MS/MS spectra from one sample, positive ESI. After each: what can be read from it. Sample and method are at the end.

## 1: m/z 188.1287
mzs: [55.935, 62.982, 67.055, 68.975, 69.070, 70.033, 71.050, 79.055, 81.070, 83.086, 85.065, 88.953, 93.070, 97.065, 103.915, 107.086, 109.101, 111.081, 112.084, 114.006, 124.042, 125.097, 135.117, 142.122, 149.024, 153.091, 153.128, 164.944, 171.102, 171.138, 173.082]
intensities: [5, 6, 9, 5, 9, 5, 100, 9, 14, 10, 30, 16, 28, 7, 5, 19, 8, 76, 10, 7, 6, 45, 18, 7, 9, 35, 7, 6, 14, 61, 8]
Composition C9H18NO3+; not identified further. Retention 148 s.
Peaks: 171.102 C9H15O3+ (NH3 lost); 153.091 C9H13O2+ (H2O + NH3 lost); 142.122 C8H16NO+ (CH2O2 lost); 125.097 C8H13O+ (CH5NO2 lost); 111.081 C7H11O+ (C2H7NO2 lost); 109.101 C8H13+ (CH5NO3 lost); 107.086 C8H11+ (CH7NO3 lost); 97.065 C6H9O+ (C3H9NO2 lost); 93.070 C7H9+ (C2H9NO3 lost); 85.065 C5H9O+ (C4H9NO2 lost); 83.086 C6H11+ (C3H7NO3 lost); 81.070 C6H9+ (C3H9NO3 lost); 79.055 C6H7+ (C3H11NO3 lost); 71.050 C4H7O+ (C5H11NO2 lost); 69.070 C5H9+ (C4H9NO3 lost); 67.055 C5H7+ (C4H11NO3 lost)

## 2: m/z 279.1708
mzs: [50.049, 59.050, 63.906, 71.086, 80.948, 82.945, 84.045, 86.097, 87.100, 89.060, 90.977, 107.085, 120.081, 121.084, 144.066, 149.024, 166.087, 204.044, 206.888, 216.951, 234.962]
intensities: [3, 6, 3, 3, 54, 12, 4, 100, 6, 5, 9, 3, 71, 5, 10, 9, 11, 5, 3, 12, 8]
Ion C15H23N2O3+, likely [M+H]+ of C15H22N2O3; structure open. Likely class: Carboxylic acids and derivatives. Retention 157 s.
Structure candidates for C15H22N2O3 [M+H]+, most likely first: H-Leu-Phe-OH, CC(C)CC(N)C(=O)NC(Cc1ccccc1)C(=O)O (0.20); H-Ile-Phe, CCC(C)C(N)C(=O)NC(Cc1ccccc1)C(=O)O (0.12); other (0.68)
Peaks: 166.087 C9H12NO2+ (C6H11NO lost); 149.024 C8H5O3+ (C7H18N2 lost); 144.066 C6H10NO3+ (C9H13N lost); 120.081 C8H10N+ (C7H13NO3 lost); 86.097 C5H12N+ (C10H11NO3 lost); 59.050 C3H7O+

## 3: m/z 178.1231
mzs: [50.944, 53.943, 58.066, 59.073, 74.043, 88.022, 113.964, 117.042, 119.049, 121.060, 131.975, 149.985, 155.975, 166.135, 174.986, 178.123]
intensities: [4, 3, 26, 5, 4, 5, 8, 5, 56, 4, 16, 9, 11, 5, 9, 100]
Composition C11H16NO+; not identified further. Retention 139 s.
Structure candidates for C11H16NO [M]+, most likely first: (2-formylphenyl)methyl-trimethylazanium, C[N+](C)(C)Cc1ccccc1C=O (0.30); (3-formylphenyl)methyl-trimethylazanium, C[N+](C)(C)Cc1cccc(C=O)c1 (0.27); trimethyl(phenacyl)azanium, C[N+](C)(C)CC(=O)c1ccccc1 (0.10); (4-formylphenyl)methyl-trimethylazanium, C[N+](C)(C)Cc1ccc(C=O)cc1 (0.08); other (0.25)
Peaks: 178.123 C11H16NO+ precursor; 119.049 C8H7O+ (C3H9N lost); 58.066 C3H8N+ (C8H8O lost)

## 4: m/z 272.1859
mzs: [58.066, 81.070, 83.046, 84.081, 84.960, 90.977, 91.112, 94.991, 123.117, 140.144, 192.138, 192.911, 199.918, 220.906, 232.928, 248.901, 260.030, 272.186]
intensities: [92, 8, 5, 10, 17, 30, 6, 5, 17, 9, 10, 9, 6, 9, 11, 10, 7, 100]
Ion C14H26NO4+, likely [M+H]+ of C14H25NO4; structure open. Retention 135 s.
Structure candidates for C14H25NO4 [M+H]+, most likely first: CC1(C)CC(OC(=O)CCCC(=O)O)CC(C)(C)N1 (0.35); COC(=O)CCC(=O)OC1CC(C)(C)NC(C)(C)C1 (0.26); CC(CC(=O)OC1CC(C)(C)NC(C)(C)C1)C(=O)O (0.05); other (0.34)
Peaks: 272.186 C14H26NO4+ precursor; 192.138 C12H18NO+ (C2H8O3 lost); 140.144 C9H18N+ (C5H8O4 lost); 123.117 C9H15+ (C5H11NO4 lost); 84.081 C5H10N+ (C9H16O4 lost); 81.070 C6H9+ (C8H17NO4 lost); 58.066 C3H8N+

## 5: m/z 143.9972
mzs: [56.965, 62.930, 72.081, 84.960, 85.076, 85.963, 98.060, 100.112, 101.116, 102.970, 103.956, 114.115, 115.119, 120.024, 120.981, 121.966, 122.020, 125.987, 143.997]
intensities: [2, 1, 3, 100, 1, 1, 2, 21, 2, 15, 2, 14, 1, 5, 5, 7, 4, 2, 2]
Not annotated. Retention 139 s.

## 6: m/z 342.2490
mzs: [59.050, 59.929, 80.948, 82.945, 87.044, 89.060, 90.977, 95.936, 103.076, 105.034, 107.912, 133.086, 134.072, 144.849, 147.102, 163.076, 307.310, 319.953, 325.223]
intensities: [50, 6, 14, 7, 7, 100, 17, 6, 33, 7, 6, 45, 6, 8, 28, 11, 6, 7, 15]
Ion C15H36NO7+, likely [M+NH4]+ of C15H32O7; structure open. Likely class: Organooxygen compounds. Retention 166 s.
Structure candidates for C15H32O7 [M+NH4]+, most likely first: CCOCCOCCOCCOCCOCCOCCOC (0.11); COCCOCCCOCCOCCOCCOCCOC (in silico) (0.08); OCCCOCCCOCCCOCCOCCOCCO (in silico) (0.03); other (0.78)
Peaks: 325.223 C15H33O7+ (NH3 lost); 163.076 C10H11O2+ (C5H25NO5 lost); 147.102 C7H15O3+ (C8H21NO4 lost); 133.086 C6H13O3+; 105.034 C7H5O+; 103.076 C5H11O2+; 89.060 C4H9O2+; 87.044 C4H7O2+; 59.050 C3H7O+

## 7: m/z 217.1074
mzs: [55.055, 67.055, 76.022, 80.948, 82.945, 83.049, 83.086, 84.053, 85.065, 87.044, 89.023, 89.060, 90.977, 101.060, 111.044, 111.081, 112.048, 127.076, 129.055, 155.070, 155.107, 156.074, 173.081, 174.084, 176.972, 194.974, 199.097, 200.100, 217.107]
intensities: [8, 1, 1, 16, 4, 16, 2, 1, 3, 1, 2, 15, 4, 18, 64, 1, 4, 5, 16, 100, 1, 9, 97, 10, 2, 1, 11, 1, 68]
Composition C10H17O5+; not identified further. Retention 164 s.
Peaks: 217.107 C10H17O5+ precursor; 199.097 C10H15O4+ (H2O lost); 173.081 C8H13O4+ (C2H4O lost); 155.070 C8H11O3+ (C2H6O2 lost); 129.055 C6H9O3+ (C4H8O2 lost); 127.076 C7H11O2+ (C3H6O3 lost); 111.044 C6H7O2+ (C4H10O3 lost); 101.060 C5H9O2+ (C5H8O3 lost); 89.060 C4H9O2+ (C6H8O3 lost); 83.049 C5H7O+ (C5H10O4 lost); 55.055 C4H7+ (C6H10O5 lost)

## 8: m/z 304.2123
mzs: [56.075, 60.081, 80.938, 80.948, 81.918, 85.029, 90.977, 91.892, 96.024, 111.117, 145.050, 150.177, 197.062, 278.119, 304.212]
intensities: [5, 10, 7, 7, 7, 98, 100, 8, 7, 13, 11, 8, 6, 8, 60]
Fragments are those of a acylcarnitine. Mass fits CAR 8:0;O, C15H29NO5, as [M+H]+. The places of the oxygens and of any double bond are not determined. Retention 167 s.
Peaks: 304.212 C15H30NO5+ precursor; 145.050 C6H9O4+ (C9H21NO lost); 111.117 C8H15+ (C7H15NO5 lost); 85.029 C4H5O2+; 60.081 C3H10N+

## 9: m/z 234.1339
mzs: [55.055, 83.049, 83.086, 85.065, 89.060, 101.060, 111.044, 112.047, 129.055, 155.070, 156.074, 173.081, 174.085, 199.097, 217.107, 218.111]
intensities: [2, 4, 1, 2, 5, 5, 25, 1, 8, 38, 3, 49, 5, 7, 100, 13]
Composition C10H20NO5+; not identified further. Retention 162 s.
Peaks: 217.107 C10H17O5+ (NH3 lost); 199.097 C10H15O4+ (H2O + NH3 lost); 173.081 C8H13O4+ (C2H7NO lost); 155.070 C8H11O3+ (C2H9NO2 lost); 129.055 C6H9O3+ (C4H11NO2 lost); 111.044 C6H7O2+ (C4H13NO3 lost); 101.060 C5H9O2+ (C5H11NO3 lost); 89.060 C4H9O2+ (C6H11NO3 lost)

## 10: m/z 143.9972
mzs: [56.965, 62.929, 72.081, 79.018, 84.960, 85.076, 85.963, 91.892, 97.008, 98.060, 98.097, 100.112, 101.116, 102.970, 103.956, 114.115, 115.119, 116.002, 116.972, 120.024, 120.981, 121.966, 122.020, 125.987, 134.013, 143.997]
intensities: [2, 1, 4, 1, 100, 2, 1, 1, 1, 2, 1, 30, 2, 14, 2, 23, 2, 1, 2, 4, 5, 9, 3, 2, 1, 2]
No confident match or formula. Retention 160 s.

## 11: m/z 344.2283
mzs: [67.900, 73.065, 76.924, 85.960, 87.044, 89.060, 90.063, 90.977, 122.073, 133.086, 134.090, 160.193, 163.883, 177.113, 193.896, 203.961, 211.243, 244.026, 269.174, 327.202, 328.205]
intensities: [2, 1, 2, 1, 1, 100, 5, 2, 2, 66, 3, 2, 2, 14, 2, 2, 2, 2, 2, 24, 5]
heptaethylene glycol, OCCOCCOCCOCCOCCOCCOCCO; C14H30O8, [M+NH4]+. No standard was run. Likely class: Organooxygen compounds. Retention 133 s.
Structure candidates for C14H30O8 [M+NH4]+, most likely first: heptaethylene glycol, OCCOCCOCCOCCOCCOCCOCCO (0.95); other (0.05)
Peaks: 327.202 C14H31O8+ (NH3 lost); 177.113 C8H17O4+ (piece *CCOCCOCCOCCO); 133.086 C6H13O3+ (piece *CCOCCOCCO); 89.060 C4H9O2+ (piece *CCOCCO)

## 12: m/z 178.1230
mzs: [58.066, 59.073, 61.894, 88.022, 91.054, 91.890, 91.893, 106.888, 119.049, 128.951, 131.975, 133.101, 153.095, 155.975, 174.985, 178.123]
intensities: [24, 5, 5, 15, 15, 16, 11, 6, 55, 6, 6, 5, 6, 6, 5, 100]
Composition C11H16NO+; not identified further. Retention 161 s.
Structure candidates for C11H16NO [M]+, most likely first: (2-formylphenyl)methyl-trimethylazanium, C[N+](C)(C)Cc1ccccc1C=O (0.19); [(E)-2-(4-hydroxyphenyl)ethenyl]-trimethylazanium, C[N+](C)(C)C=Cc1ccc(O)cc1 (0.09); (3-formylphenyl)methyl-trimethylazanium, C[N+](C)(C)Cc1cccc(C=O)c1 (0.05); trimethyl(phenacyl)azanium, C[N+](C)(C)CC(=O)c1ccccc1 (0.04); other (0.63)
Peaks: 178.123 C11H16NO+ precursor; 133.101 C10H13+ (CH3NO lost); 119.049 C8H7O+ (C3H9N lost); 91.054 C7H7+ (C4H9NO lost); 58.066 C3H8N+ (C8H8O lost)

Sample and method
Organism or sample type: Homo sapiens
Acquired on: Q Exactive
Study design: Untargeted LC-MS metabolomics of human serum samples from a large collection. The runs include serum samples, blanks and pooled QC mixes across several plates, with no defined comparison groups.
This injection: material: serum
Data set: U19 T1000 Serum Untargeted Metabolomics
Keywords: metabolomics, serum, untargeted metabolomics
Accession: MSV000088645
